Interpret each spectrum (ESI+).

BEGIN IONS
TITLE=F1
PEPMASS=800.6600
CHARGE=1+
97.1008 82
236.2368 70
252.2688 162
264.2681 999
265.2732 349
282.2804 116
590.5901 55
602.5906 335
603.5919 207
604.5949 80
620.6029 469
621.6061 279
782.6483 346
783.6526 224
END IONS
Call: Likely formula C46H89NO9 ([M+H]+, ion C46H90NO9+). Retention 540 s.
Peak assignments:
97.1008 C7H13+
236.2368 C16H30N+
252.2688 C17H34N+
264.2681 C18H34N+
282.2804 C18H36NO+
590.5901 C39H76NO2+
602.5906 C40H76NO2+
782.6483 C46H88NO8+ (loss of H2O)

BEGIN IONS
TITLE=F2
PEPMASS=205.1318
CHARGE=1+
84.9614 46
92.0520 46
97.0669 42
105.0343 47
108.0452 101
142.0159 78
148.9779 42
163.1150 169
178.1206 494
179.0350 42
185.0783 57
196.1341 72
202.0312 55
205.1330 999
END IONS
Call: Likely formula C10H18N2O ([M+Na]+, ion C10H18N2NaO+). This ion alone may not settle the call. Retention 189 s.
Peak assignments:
105.0343 C7H5O+
108.0452 C6H6NO+ (loss of C4H12NNa)
178.1206 C9H17NNaO+ (loss of HCN)
205.1330 C10H18N2NaO+ precursor

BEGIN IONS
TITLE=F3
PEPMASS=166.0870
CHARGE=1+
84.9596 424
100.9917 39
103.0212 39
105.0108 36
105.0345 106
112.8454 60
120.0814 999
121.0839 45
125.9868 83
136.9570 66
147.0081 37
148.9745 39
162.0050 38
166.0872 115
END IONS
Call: Likely formula C9H11NO2 ([M+H]+, ion C9H12NO2+). Retention 58 s.
Candidates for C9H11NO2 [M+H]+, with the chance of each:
Phenylalanine, NC(Cc1ccccc1)C(=O)O (32%)
none of these (68%)
Peak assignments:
105.0345 C7H5O+ (loss of C2H7NO)
120.0814 C8H10N+ (loss of CH2O2)
166.0872 C9H12NO2+ precursor

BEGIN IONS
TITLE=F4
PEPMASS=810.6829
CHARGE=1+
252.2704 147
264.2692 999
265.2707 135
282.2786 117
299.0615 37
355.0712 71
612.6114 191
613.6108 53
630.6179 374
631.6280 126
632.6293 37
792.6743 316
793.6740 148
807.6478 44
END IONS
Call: [M+H]+ of HexCer 18:1;O2/24:1, C48H91NO8 (rule-based lipid annotation). Retention 563 s.
Peak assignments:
252.2704 C17H34N+
264.2692 C18H34N+
282.2786 C18H36NO+
612.6114 C42H78NO+
630.6179 C42H80NO2+
792.6743 C48H90NO7+ (loss of H2O)

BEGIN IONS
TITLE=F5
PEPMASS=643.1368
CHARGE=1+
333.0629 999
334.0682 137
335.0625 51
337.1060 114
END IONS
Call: The ion is C24H28N8NaO8S2+. Retention 188 s.

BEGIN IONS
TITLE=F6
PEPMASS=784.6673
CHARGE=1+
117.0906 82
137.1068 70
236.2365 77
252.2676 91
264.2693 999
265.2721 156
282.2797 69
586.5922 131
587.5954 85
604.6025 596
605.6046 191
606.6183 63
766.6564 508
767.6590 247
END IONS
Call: Head-group and chain ions give hexosylceramide: HexCer 18:1;O2/22:0, C46H89NO8, [M+H]+. Retention 567 s.
Peak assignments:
117.0906 C6H13O2+
264.2693 C18H34N+
282.2797 C18H36NO+
586.5922 C40H76NO+
604.6025 C40H78NO2+
606.6183 C40H80NO2+
766.6564 C46H88NO7+ (loss of H2O)

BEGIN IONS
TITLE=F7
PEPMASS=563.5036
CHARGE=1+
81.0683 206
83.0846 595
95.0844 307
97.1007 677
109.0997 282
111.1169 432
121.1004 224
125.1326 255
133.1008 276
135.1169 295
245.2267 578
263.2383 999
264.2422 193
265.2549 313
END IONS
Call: The ion is C36H67O4+. Retention 504 s.
Peak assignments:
97.1007 C7H13+
111.1169 C8H15+
125.1326 C9H17+
133.1008 C10H13+
135.1169 C10H15+
245.2267 C18H29+
263.2383 C18H31O+

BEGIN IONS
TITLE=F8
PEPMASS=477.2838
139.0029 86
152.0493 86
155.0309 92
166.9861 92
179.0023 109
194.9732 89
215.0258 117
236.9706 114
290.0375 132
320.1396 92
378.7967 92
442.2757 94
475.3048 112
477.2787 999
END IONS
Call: No annotation. Retention 360 s.

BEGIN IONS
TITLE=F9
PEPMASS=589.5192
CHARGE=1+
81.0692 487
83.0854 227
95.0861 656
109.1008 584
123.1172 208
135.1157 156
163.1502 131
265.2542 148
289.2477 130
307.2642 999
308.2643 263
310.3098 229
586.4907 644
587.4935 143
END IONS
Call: The ion is C38H69O4+. Retention 533 s.
Peak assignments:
81.0692 C6H9+
83.0854 C6H11+
95.0861 C7H11+
109.1008 C8H13+
123.1172 C9H15+
265.2542 C18H33O+
307.2642 C20H35O2+

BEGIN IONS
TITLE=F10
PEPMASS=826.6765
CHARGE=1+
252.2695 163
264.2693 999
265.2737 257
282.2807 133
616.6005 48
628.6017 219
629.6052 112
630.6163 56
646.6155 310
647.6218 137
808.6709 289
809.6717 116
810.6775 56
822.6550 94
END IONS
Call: [M+H]+ of HexCer 42:2;O3, C48H91NO9. Retention 539 s.
Peak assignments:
252.2695 C17H34N+
264.2693 C18H34N+
282.2807 C18H36NO+
629.6052 C46H77+
646.6155 C42H80NO3+
808.6709 C48H90NO8+ (loss of H2O)

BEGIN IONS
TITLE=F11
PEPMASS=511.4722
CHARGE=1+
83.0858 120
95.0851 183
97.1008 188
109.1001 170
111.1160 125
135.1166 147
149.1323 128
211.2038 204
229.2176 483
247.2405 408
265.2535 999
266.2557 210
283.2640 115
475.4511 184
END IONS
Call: The ion is C32H63O4+. Retention 482 s.
Peak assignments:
83.0858 C6H11+
95.0851 C7H11+
97.1008 C7H13+
135.1166 C10H15+
149.1323 C11H17+
229.2176 C14H29O2+
265.2535 C18H33O+
283.2640 C18H35O2+
475.4511 C32H59O2+ (loss of 2 H2O)

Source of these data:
MS platform: maXis
Study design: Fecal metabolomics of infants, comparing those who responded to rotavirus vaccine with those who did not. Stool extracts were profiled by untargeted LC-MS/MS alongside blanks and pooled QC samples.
Run type: blank
Study: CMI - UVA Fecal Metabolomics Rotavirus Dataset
Tags: CMI, GNPS, Fecal, Metabolomics
Accession: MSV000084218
